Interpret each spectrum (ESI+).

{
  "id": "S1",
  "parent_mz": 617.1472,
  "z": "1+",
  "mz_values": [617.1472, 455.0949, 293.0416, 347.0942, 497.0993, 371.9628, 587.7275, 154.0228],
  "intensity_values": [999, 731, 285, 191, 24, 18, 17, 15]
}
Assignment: C27H30NaO15+; most likely C27H30O15 as [M+Na]+. No structure assigned. tR 2.1 min.
Peaks: 293.0416 = C15H10NaO5+ | 347.0942 = C12H20NaO10+ | 455.0949 = C21H20NaO10+ | 617.1472 = C27H30NaO15+ (precursor)

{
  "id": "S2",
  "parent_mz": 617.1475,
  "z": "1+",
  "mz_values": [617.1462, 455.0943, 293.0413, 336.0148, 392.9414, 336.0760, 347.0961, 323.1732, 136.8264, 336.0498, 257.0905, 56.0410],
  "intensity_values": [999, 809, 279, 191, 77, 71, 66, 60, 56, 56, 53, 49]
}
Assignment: C27H30NaO15+; most likely C27H30O15 as [M+Na]+. No structure assigned. tR 2.1 min.
Peaks: 293.0413 = C15H10NaO5+ | 455.0943 = C21H20NaO10+ | 617.1462 = C27H30NaO15+ (precursor)

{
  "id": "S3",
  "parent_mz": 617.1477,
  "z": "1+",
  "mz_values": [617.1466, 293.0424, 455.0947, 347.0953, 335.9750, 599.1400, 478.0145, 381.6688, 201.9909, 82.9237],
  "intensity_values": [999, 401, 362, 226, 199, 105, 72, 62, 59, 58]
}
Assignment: C27H30NaO15+; most likely C27H30O15 as [M+Na]+. No structure assigned. tR 2.7 min.
Peaks: 293.0424 = C15H10NaO5+ | 347.0953 = C12H20NaO10+ | 455.0947 = C21H20NaO10+ | 599.1400 = C27H28NaO14+ (H2O lost) | 617.1466 = C27H30NaO15+ (precursor)

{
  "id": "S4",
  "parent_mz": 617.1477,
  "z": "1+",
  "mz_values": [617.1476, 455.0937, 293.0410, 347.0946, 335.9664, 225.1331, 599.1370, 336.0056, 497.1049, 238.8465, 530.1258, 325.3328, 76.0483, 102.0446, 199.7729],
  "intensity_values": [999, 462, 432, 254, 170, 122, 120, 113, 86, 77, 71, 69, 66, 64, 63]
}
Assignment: C27H30NaO15+; most likely C27H30O15 as [M+Na]+. No structure assigned. tR 2.7 min.
Peaks: 225.1331 = C9H21O6+ | 293.0410 = C15H10NaO5+ | 347.0946 = C12H20NaO10+ | 455.0937 = C21H20NaO10+ | 497.1049 = C23H22NaO11+ | 599.1370 = C27H28NaO14+ (H2O lost) | 617.1476 = C27H30NaO15+ (precursor)

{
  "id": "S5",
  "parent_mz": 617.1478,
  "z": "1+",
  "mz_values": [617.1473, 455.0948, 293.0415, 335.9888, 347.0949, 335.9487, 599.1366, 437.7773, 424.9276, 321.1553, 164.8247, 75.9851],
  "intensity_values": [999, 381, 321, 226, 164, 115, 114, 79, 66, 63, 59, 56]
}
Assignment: C27H30NaO15+; most likely C27H30O15 as [M+Na]+. No structure assigned. tR 2.7 min.
Peaks: 293.0415 = C15H10NaO5+ | 347.0949 = C12H20NaO10+ | 455.0948 = C21H20NaO10+ | 599.1366 = C27H28NaO14+ (H2O lost) | 617.1473 = C27H30NaO15+ (precursor)

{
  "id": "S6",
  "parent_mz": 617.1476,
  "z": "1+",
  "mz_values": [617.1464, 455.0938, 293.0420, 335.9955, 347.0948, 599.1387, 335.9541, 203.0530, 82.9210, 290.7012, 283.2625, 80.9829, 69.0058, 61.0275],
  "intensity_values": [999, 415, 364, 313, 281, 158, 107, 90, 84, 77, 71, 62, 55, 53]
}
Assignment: C27H30NaO15+; most likely C27H30O15 as [M+Na]+. No structure assigned. tR 2.8 min.
Peaks: 61.0275 = C2H5O2+ | 203.0530 = C6H12NaO6+ | 293.0420 = C15H10NaO5+ | 347.0948 = C12H20NaO10+ | 455.0938 = C21H20NaO10+ | 599.1387 = C27H28NaO14+ (H2O lost) | 617.1464 = C27H30NaO15+ (precursor)

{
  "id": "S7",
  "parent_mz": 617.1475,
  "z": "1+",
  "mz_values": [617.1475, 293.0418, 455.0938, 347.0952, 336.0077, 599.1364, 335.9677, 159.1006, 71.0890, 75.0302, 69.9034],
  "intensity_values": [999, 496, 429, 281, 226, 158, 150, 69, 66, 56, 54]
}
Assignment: C27H30NaO15+; most likely C27H30O15 as [M+Na]+. No structure assigned. tR 2.8 min.
Peaks: 293.0418 = C15H10NaO5+ | 336.0077 = C12H9NaO10+• | 347.0952 = C12H20NaO10+ | 455.0938 = C21H20NaO10+ | 599.1364 = C27H28NaO14+ (H2O lost) | 617.1475 = C27H30NaO15+ (precursor)

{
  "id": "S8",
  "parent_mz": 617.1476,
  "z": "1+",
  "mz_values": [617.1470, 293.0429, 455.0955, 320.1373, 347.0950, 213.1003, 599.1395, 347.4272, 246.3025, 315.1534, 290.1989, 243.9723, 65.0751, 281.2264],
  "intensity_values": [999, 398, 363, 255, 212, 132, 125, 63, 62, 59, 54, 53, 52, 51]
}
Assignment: C27H30NaO15+; most likely C27H30O15 as [M+Na]+. No structure assigned. tR 2.8 min.
Peaks: 293.0429 = C15H10NaO5+ | 320.1373 = C19H21NaO3+• | 347.0950 = C12H20NaO10+ | 455.0955 = C21H20NaO10+ | 599.1395 = C27H28NaO14+ (H2O lost) | 617.1470 = C27H30NaO15+ (precursor)

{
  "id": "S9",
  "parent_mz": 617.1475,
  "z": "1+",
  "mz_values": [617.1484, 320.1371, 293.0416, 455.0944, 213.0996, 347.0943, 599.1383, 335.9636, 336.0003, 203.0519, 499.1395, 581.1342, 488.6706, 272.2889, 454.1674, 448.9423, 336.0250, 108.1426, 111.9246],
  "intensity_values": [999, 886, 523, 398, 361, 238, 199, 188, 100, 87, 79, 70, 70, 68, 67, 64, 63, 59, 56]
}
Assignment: C27H30NaO15+; most likely C27H30O15 as [M+Na]+. No structure assigned. tR 2.8 min.
Peaks: 203.0519 = C6H12NaO6+ | 293.0416 = C15H10NaO5+ | 320.1371 = C19H21NaO3+• | 347.0943 = C12H20NaO10+ | 455.0944 = C21H20NaO10+ | 599.1383 = C27H28NaO14+ (H2O lost) | 617.1484 = C27H30NaO15+ (precursor)

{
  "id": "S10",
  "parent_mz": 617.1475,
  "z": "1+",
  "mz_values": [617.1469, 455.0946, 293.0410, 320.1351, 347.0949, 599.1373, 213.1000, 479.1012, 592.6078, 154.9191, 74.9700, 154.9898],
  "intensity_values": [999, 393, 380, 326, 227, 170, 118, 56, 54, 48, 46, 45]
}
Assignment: C27H30NaO15+; most likely C27H30O15 as [M+Na]+. No structure assigned. tR 2.8 min.
Peaks: 293.0410 = C15H10NaO5+ | 347.0949 = C12H20NaO10+ | 455.0946 = C21H20NaO10+ | 599.1373 = C27H28NaO14+ (H2O lost) | 617.1469 = C27H30NaO15+ (precursor)

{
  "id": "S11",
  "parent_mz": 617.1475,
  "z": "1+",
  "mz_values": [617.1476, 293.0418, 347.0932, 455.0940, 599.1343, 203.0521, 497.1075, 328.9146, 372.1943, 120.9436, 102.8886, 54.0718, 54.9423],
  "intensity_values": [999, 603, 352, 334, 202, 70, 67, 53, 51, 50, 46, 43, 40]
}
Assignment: C27H30NaO15+; most likely C27H30O15 as [M+Na]+. No structure assigned. tR 2.9 min.
Peaks: 203.0521 = C6H12NaO6+ | 293.0418 = C15H10NaO5+ | 347.0932 = C21H15O5+ | 455.0940 = C21H20NaO10+ | 617.1476 = C27H30NaO15+ (precursor)

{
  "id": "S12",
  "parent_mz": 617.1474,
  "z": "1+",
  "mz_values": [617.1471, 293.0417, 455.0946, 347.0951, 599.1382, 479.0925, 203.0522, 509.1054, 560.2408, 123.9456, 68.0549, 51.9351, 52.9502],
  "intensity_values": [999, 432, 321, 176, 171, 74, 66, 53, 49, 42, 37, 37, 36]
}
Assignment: C27H30NaO15+; most likely C27H30O15 as [M+Na]+. No structure assigned. tR 2.9 min.
Peaks: 203.0522 = C6H12NaO6+ | 293.0417 = C15H10NaO5+ | 347.0951 = C12H20NaO10+ | 455.0946 = C21H20NaO10+ | 509.1054 = C24H22NaO11+ | 599.1382 = C27H28NaO14+ (H2O lost) | 617.1471 = C27H30NaO15+ (precursor)

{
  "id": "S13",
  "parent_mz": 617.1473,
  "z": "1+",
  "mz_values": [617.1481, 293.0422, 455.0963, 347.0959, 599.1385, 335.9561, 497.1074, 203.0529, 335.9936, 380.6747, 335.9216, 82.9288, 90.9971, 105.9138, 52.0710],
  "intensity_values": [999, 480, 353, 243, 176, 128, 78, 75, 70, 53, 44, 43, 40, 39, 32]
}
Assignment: C27H30NaO15+; most likely C27H30O15 as [M+Na]+. No structure assigned. tR 2.9 min.
Peaks: 203.0529 = C6H12NaO6+ | 293.0422 = C15H10NaO5+ | 335.9561 = C7H5NaO14+• | 335.9936 = C8H9NaO13+• | 455.0963 = C21H20NaO10+ | 599.1385 = C27H28NaO14+ (H2O lost) | 617.1481 = C27H30NaO15+ (precursor)

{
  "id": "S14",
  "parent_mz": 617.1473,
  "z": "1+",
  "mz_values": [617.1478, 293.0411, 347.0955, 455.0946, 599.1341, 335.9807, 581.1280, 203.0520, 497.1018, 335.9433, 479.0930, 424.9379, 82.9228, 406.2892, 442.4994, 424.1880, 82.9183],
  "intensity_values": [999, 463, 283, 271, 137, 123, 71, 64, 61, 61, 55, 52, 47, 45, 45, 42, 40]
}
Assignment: C27H30NaO15+; most likely C27H30O15 as [M+Na]+. No structure assigned. tR 2.9 min.
Peaks: 203.0520 = C6H12NaO6+ | 293.0411 = C15H10NaO5+ | 347.0955 = C12H20NaO10+ | 455.0946 = C21H20NaO10+ | 479.0930 = C23H20NaO10+ | 617.1478 = C27H30NaO15+ (precursor)

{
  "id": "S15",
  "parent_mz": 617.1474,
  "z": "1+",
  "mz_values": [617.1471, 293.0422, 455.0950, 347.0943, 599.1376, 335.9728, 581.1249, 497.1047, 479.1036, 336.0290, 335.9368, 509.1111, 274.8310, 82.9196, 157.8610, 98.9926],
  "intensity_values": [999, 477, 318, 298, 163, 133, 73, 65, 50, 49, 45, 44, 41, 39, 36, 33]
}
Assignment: C27H30NaO15+; most likely C27H30O15 as [M+Na]+. No structure assigned. tR 2.9 min.
Peaks: 293.0422 = C15H10NaO5+ | 347.0943 = C12H20NaO10+ | 455.0950 = C21H20NaO10+ | 497.1047 = C23H22NaO11+ | 599.1376 = C27H28NaO14+ (H2O lost) | 617.1471 = C27H30NaO15+ (precursor)

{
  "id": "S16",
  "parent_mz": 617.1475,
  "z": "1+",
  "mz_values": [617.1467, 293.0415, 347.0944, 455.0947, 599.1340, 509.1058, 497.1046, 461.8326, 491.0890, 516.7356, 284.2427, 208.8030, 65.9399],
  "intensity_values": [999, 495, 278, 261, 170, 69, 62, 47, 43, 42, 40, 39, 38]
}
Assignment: C27H30NaO15+; most likely C27H30O15 as [M+Na]+. No structure assigned. tR 2.9 min.
Peaks: 293.0415 = C15H10NaO5+ | 347.0944 = C12H20NaO10+ | 455.0947 = C21H20NaO10+ | 497.1046 = C23H22NaO11+ | 617.1467 = C27H30NaO15+ (precursor)

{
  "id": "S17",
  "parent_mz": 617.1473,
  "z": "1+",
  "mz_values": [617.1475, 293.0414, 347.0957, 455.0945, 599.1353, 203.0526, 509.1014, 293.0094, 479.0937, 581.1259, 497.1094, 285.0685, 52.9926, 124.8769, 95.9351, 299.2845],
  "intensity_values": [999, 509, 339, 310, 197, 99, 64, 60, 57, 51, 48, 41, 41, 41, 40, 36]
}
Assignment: C27H30NaO15+; most likely C27H30O15 as [M+Na]+. No structure assigned. tR 2.9 min.
Peaks: 203.0526 = C6H12NaO6+ | 293.0414 = C15H10NaO5+ | 347.0957 = C12H20NaO10+ | 455.0945 = C21H20NaO10+ | 479.0937 = C23H20NaO10+ | 497.1094 = C25H21O11+ | 599.1353 = C27H28NaO14+ (H2O lost) | 617.1475 = C27H30NaO15+ (precursor)

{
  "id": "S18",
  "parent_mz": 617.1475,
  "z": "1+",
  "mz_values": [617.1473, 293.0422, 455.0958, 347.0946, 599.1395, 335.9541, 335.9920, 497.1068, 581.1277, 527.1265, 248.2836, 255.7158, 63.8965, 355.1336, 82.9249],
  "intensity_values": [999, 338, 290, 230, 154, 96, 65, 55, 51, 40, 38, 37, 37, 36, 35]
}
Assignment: C27H30NaO15+; most likely C27H30O15 as [M+Na]+. No structure assigned. tR 3.0 min.
Peaks: 293.0422 = C15H10NaO5+ | 347.0946 = C12H20NaO10+ | 355.1336 = C24H19O3+ | 455.0958 = C21H20NaO10+ | 599.1395 = C27H28NaO14+ (H2O lost) | 617.1473 = C27H30NaO15+ (precursor)

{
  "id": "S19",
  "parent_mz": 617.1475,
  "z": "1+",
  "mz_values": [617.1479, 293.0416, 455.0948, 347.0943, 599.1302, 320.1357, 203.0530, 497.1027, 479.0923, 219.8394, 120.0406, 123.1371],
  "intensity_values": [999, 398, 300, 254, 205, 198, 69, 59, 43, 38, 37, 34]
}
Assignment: C27H30NaO15+; most likely C27H30O15 as [M+Na]+. No structure assigned. tR 3.0 min.
Peaks: 203.0530 = C6H12NaO6+ | 293.0416 = C15H10NaO5+ | 347.0943 = C12H20NaO10+ | 455.0948 = C21H20NaO10+ | 617.1479 = C27H30NaO15+ (precursor)

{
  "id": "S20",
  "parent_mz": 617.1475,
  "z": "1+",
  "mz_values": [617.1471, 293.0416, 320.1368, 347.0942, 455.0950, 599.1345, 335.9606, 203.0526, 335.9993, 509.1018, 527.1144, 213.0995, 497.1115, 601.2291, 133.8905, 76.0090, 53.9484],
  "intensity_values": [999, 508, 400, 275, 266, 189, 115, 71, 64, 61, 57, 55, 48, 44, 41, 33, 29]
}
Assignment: C27H30NaO15+; most likely C27H30O15 as [M+Na]+. No structure assigned. tR 3.0 min.
Peaks: 203.0526 = C6H12NaO6+ | 293.0416 = C15H10NaO5+ | 347.0942 = C12H20NaO10+ | 455.0950 = C21H20NaO10+ | 527.1144 = C24H24NaO12+ (C3H6O3 lost) | 617.1471 = C27H30NaO15+ (precursor)

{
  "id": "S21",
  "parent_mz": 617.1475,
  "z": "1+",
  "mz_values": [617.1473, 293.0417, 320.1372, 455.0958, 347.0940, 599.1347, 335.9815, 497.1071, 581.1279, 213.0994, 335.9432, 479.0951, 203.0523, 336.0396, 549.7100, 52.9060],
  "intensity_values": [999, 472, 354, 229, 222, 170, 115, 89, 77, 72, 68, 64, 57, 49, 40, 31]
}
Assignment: C27H30NaO15+; most likely C27H30O15 as [M+Na]+. No structure assigned. tR 3.0 min.
Peaks: 203.0523 = C6H12NaO6+ | 293.0417 = C15H10NaO5+ | 320.1372 = C19H21NaO3+• | 347.0940 = C12H20NaO10+ | 455.0958 = C21H20NaO10+ | 479.0951 = C23H20NaO10+ | 599.1347 = C27H28NaO14+ (H2O lost) | 617.1473 = C27H30NaO15+ (precursor)

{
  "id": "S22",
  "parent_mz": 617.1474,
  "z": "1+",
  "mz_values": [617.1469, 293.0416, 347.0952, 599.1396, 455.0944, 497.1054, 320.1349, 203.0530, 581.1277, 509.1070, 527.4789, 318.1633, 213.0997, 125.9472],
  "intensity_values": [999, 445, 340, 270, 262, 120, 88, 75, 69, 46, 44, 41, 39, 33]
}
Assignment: C27H30NaO15+; most likely C27H30O15 as [M+Na]+. No structure assigned. tR 3.0 min.
Peaks: 203.0530 = C6H12NaO6+ | 293.0416 = C15H10NaO5+ | 347.0952 = C12H20NaO10+ | 455.0944 = C21H20NaO10+ | 497.1054 = C23H22NaO11+ | 599.1396 = C27H28NaO14+ (H2O lost) | 617.1469 = C27H30NaO15+ (precursor)

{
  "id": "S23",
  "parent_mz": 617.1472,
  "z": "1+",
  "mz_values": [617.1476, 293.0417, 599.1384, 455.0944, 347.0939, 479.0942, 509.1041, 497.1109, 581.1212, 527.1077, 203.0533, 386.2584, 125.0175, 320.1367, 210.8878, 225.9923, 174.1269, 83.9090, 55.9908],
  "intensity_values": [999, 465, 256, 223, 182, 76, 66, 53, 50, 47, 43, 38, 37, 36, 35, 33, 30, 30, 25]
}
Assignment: C27H30NaO15+; most likely C27H30O15 as [M+Na]+. No structure assigned. tR 3.0 min.
Peaks: 203.0533 = C6H12NaO6+ | 293.0417 = C15H10NaO5+ | 347.0939 = C12H20NaO10+ | 455.0944 = C21H20NaO10+ | 479.0942 = C23H20NaO10+ | 497.1109 = C25H21O11+ | 509.1041 = C24H22NaO11+ | 599.1384 = C27H28NaO14+ (H2O lost) | 617.1476 = C27H30NaO15+ (precursor)

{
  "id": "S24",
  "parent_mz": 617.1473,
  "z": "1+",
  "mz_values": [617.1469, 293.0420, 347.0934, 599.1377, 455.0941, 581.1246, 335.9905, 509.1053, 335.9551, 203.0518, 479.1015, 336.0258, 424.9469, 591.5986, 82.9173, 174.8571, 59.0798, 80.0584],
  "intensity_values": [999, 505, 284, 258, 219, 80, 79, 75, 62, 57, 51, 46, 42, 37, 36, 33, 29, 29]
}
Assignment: C27H30NaO15+; most likely C27H30O15 as [M+Na]+. No structure assigned. tR 3.1 min.
Peaks: 203.0518 = C6H12NaO6+ | 293.0420 = C15H10NaO5+ | 455.0941 = C21H20NaO10+ | 509.1053 = C24H22NaO11+ | 599.1377 = C27H28NaO14+ (H2O lost) | 617.1469 = C27H30NaO15+ (precursor)

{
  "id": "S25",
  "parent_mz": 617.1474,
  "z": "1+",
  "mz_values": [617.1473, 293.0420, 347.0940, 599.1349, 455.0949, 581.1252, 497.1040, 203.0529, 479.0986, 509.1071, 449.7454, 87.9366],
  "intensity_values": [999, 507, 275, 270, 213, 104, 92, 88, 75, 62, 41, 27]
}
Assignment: C27H30NaO15+; most likely C27H30O15 as [M+Na]+. No structure assigned. tR 3.1 min.
Peaks: 203.0529 = C6H12NaO6+ | 293.0420 = C15H10NaO5+ | 347.0940 = C12H20NaO10+ | 455.0949 = C21H20NaO10+ | 479.0986 = C25H19O10+ | 497.1040 = C23H22NaO11+ | 599.1349 = C27H28NaO14+ (H2O lost) | 617.1473 = C27H30NaO15+ (precursor)

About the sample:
Organism or sample type: Thermopsis montana
Mass spectrometer: Orbitrap Fusion
Study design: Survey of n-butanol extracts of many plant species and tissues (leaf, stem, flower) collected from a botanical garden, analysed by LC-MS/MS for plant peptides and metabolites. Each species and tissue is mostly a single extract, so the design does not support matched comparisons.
Setting: botanical garden, adult live plants
Project: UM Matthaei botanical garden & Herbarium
Tags: Plant peptides
